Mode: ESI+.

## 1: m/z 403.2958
peak 403.296 100 <precursor>, peak 344.259 22 <C22H34NO2+ (C2H5NO lost)>, peak 273.185 20 <C18H25O2+>, peak 255.174 12 <C18H23O+>, peak 245.191 14 <C17H25O+>, peak 227.180 10 <C17H23+>, peak 175.112 8 <C12H15O+>, peak 175.076 21 <C11H11O2+>, peak 163.076 12 <C10H11O2+>, peak 151.076 9 <C9H11O2+>, peak 147.081 19 <C10H11O+>, peak 131.118 21 <C6H15N2O+>, peak 114.092 35 <C6H12NO+>, peak 81.070 13 <C6H9+>
Level 4: C24H39N2O3+. tR 5.4 min.

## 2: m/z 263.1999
peak 263.201 100 <precursor>, peak 245.190 10 <C17H25O+ (H2O lost)>, peak 203.179 9 <C15H23+ (C2H4O2 lost)>, peak 163.148 8 <C12H19+>, peak 149.132 25 <C11H17+>, peak 135.117 21 <C10H15+>, peak 133.102 11 <C10H13+>, peak 123.117 13 <C9H15+>, peak 121.101 40, peak 109.102 19 <C8H13+>, peak 107.086 18 <C8H11+>, peak 95.086 15 <C7H11+>, peak 93.071 13 <C7H9+>, peak 81.071 7 <C6H9+>
Composition C17H27O2+; not identified further. tR 5.8 min.

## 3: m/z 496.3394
peak 496.333 10, peak 355.321 100 <C22H43O3+>, peak 341.304 5, peak 324.327 8 <C21H42NO+>, peak 184.074 7 <C5H15NO4P+>, peak 116.071 12 <C5H10NO2+>, peak 104.107 5 <C5H14NO+>, peak 97.102 4 <C7H13+>, peak 95.086 6 <C7H11+>, peak 86.097 11 <C5H12N+>, peak 81.071 4 <C6H9+>
Composition C24H51NO7P+; not identified further. Likely class: Glycerophospholipids. tR 6.6 min.

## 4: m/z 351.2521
peak 351.251 41 <precursor>, peak 333.243 75 <C21H33O3+ (H2O lost)>, peak 305.249 5 <C20H33O2+ (CH2O2 lost)>, peak 163.076 5 <C10H11O2+>, peak 123.044 100 <C7H7O2+>, peak 95.086 6 <C7H11+>, peak 81.071 4 <C6H9+>
The ion is best explained as C21H35O4+. tR 6.2 min.

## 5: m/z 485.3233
peak 485.324 90 <precursor>, peak 321.277 100 <C19H38NaO2+>, peak 187.037 93 <C9H8NaO3+>
Composition C28H46NaO5+; not identified further. This ion alone may not settle the call. tR 6.8 min.

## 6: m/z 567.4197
peak 175.148 44 <C13H19+>, peak 159.117 50 <C12H15+>, peak 157.101 46 <C12H13+>, peak 145.101 85 <C11H13+>, peak 135.117 41 <C10H15+>, peak 133.101 66 <C10H13+>, peak 131.086 35 <C10H11+>, peak 121.101 59, peak 119.086 100 <C9H11+>, peak 109.102 36 <C8H13+>, peak 107.086 55 <C8H11+>, peak 105.070 47 <C8H9+>, peak 95.086 39 <C7H11+>, peak 93.070 52 <C7H9+>
Composition C40H55O2+; not identified further. Likely class: Prenol lipids. tR 8.3 min.

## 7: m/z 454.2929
peak 454.297 100 <precursor>, peak 436.285 7, peak 413.266 4, peak 393.241 4 <C19H38O6P+ (C2H7NO lost)>, peak 367.267 13, peak 313.274 83 <C19H37O3+>, peak 282.278 6, peak 155.010 5 <C3H8O5P+>, peak 128.032 10, peak 109.102 4 <C8H13+>, peak 95.086 6 <C7H11+>, peak 85.029 30 <C4H5O2+>, peak 81.071 6 <C6H9+>
[M+H]+ of LPE 16:0, C21H44NO7P (rule-based lipid annotation). The spectrum gives chain length, not branching or attachment site. tR 6.2 min.

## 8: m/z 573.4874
peak 573.489 100 <precursor>, peak 555.478 14 <C37H63O3+ (H2O lost)>, peak 135.117 11 <C10H15+>, peak 133.101 12 <C10H13+>, peak 131.086 11 <C10H11+>, peak 121.102 11, peak 119.086 14 <C9H11+>, peak 109.102 14 <C8H13+>, peak 107.086 12 <C8H11+>, peak 105.070 12 <C8H9+>, peak 95.086 23 <C7H11+>, peak 93.070 11 <C7H9+>, peak 83.086 10 <C6H11+>, peak 81.071 22 <C6H9+>
Composition C37H65O4+; not identified further. tR 9.4 min.

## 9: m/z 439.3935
peak 439.394 32 <precursor>, peak 163.148 46 <C12H19+>, peak 161.133 49 <C12H17+>, peak 159.117 33 <C12H15+>, peak 149.133 78 <C11H17+>, peak 147.117 49 <C11H15+>, peak 135.117 51 <C10H15+>, peak 133.101 36 <C10H13+>, peak 123.117 52 <C9H15+>, peak 121.101 51, peak 109.102 71 <C8H13+>, peak 107.086 67 <C8H11+>, peak 95.086 100 <C7H11+>, peak 81.071 66 <C6H9+>
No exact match. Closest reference: 24(S)-hydroxycholesterol, CC(C)C(O)CCC(C)C1CCC2C3CC=C4CC(O)CCC4(C)C3CCC12C ([M+H-H2O]+ 385.3465), shifted by +54.0470 (+C4H6). Ion formula C31H51O+. The link is tentative. tR 8.7 min.

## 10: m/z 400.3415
peak 400.342 68 <precursor>, peak 359.285 12, peak 341.271 12, peak 85.029 100 <C4H5O2+>
Composition C23H46NO4+; not identified further. Likely class: Fatty Acyls. tR 5.7 min.

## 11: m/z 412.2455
peak 351.192 4, peak 271.227 100 <C16H31O3+>, peak 240.233 9 <C15H30NO+>, peak 155.011 5 <C3H8O5P+>, peak 112.040 18 <C5H6NO2+>, peak 109.102 5 <C8H13+>, peak 95.086 4 <C7H11+>, peak 81.071 9 <C6H9+>
Lipid: LPE 13:0 (C18H38NO7P, [M+H]+). tR 5.4 min.

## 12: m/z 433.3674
peak 433.366 21 <precursor>, peak 415.357 13 <C28H47O2+ (H2O lost)>, peak 205.123 18 <C13H17O2+>, peak 191.107 27 <C12H15O2+>, peak 177.091 28 <C11H13O2+>, peak 167.070 100 <C9H11O3+>, peak 165.091 18 <C10H13O2+>, peak 151.076 95 <C9H11O2+>, peak 139.075 10 <C8H11O2+>, peak 125.133 19 <C9H17+>, peak 111.117 47 <C8H15+>, peak 97.102 52 <C7H13+>, peak 85.102 22 <C6H13+>, peak 83.086 57 <C6H11+>
Composition C28H49O3+; not identified further. Likely class: Prenol lipids. tR 9.2 min.

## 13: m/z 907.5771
peak 454.293 34 <C21H45NO7P+>, peak 436.283 29 <C21H43NO6P+>, peak 393.241 6 <C19H38O6P+>, peak 313.274 100 <C19H37O3+>, peak 282.279 7 <C18H36NO+>, peak 155.011 5 <C3H8O5P+>
Composition C42H89N2O14P2+; not identified further. Likely class: Glycerophospholipids. tR 6.0 min.

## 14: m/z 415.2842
peak 415.281 7 <precursor>, peak 383.258 5 <C25H35O3+ (CH4O lost)>, peak 205.123 40 <C13H17O2+>, peak 191.107 56 <C12H15O2+>, peak 177.127 5 <C12H17O+>, peak 177.091 13 <C11H13O2+>, peak 165.092 5 <C10H13O2+>, peak 151.076 100 <C9H11O2+>, peak 135.117 4 <C10H15+>, peak 81.071 4 <C6H9+>
Composition C26H39O4+; not identified further. tR 7.4 min.

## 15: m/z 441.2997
peak 423.288 6, peak 205.122 25 <C13H17O2+>, peak 191.107 48 <C12H15O2+>, peak 177.091 11 <C11H13O2+>, peak 161.132 11 <C12H17+>, peak 155.011 8, peak 151.076 100 <C9H11O2+>, peak 149.132 6 <C11H17+>, peak 149.096 11 <C10H13O+>, peak 147.117 5 <C11H15+>, peak 109.102 8 <C8H13+>, peak 95.086 11 <C7H11+>, peak 93.070 6 <C7H9+>, peak 81.071 7 <C6H9+>
Composition C28H41O4+; not identified further. Likely class: Prenol lipids. tR 7.2 min.

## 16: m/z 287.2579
peak 237.221 76 <C16H29O+ (CH6O2 lost)>, peak 219.211 100 <C16H27+ (CH8O3 lost)>, peak 163.148 35, peak 153.127 24 <C10H17O+>, peak 149.132 46 <C11H17+>, peak 135.117 65 <C10H15+>, peak 123.117 26 <C9H15+>, peak 121.102 44, peak 109.102 29 <C8H13+>, peak 107.086 28 <C8H11+>, peak 97.102 38 <C7H13+>, peak 95.086 47 <C7H11+>, peak 83.086 46 <C6H11+>, peak 81.071 42 <C6H9+>
Ion C17H35O3+, likely [M+H]+ of C17H34O3; structure open. Likely class: Fatty Acyls. tR 6.9 min.

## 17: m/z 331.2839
peak 263.237 96 <C18H31O+ (CH8O3 lost)>, peak 245.227 100 <C18H29+ (CH10O4 lost)>, peak 161.132 25 <C12H17+>, peak 149.133 25, peak 147.117 27 <C11H15+>, peak 135.117 25 <C10H15+>, peak 133.101 29 <C10H13+>, peak 123.117 24 <C9H15+>, peak 121.102 28, peak 109.102 33 <C8H13+>, peak 97.102 44 <C7H13+>, peak 95.086 52 <C7H11+>, peak 83.086 49 <C6H11+>, peak 81.070 44 <C6H9+>
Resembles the [M+H]+ spectrum of Neodihydroprotolichesterinic acid (CC1C(=O)OC(CCCCCCCCCC(C)(C)C)C1C(=O)O, m/z 327.2530); the precursor differs by +H4. So [M+H]+ of C19H38O4. The formula is firmer than the structure. tR 6.2 min.

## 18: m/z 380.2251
peak 380.224 27 <precursor>, peak 332.224 10, peak 271.169 21 <C18H23O2+>, peak 242.157 13 <C13H24NOS+>, peak 230.157 100 <C12H24NOS+>, peak 205.124 8 <C13H17O2+>, peak 194.153 10 <C12H20NO+>, peak 191.106 48 <C12H15O2+>, peak 177.090 15, peak 151.076 91 <C9H11O2+>, peak 139.112 11 <C9H15O+>, peak 95.086 7 <C7H11+>, peak 92.054 15 <C3H10NS+>, peak 75.027 67 <C3H7S+>
Ion C21H34NO3S+, likely [M+H]+ of C21H33NO3S; structure open. Likely class: Benzopyrans. tR 5.5 min.
Ranked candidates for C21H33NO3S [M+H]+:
CSCCNC(=O)C(C)CCCC1(C)CCc2cc(O)c(C)c(C)c2O1 (in silico): 21%
not listed: 79%

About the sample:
Organism: Mus musculus
MS platform: Q Exactive
Study design: Mice were fed normal, iron-deficient or iron-supplemented (0.6% Fe) diets for about two months, then all were returned to normal diet. Fecal pellets were collected over time to see how iron availability changes the fecal metabolome.
Extract: methanol-water (4:1)
Time: day 4
Treatment: normal diet (control)
Health: healthy
Material: feces
Method: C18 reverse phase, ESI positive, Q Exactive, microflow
Study: 09182020 Mouse diet study microflow
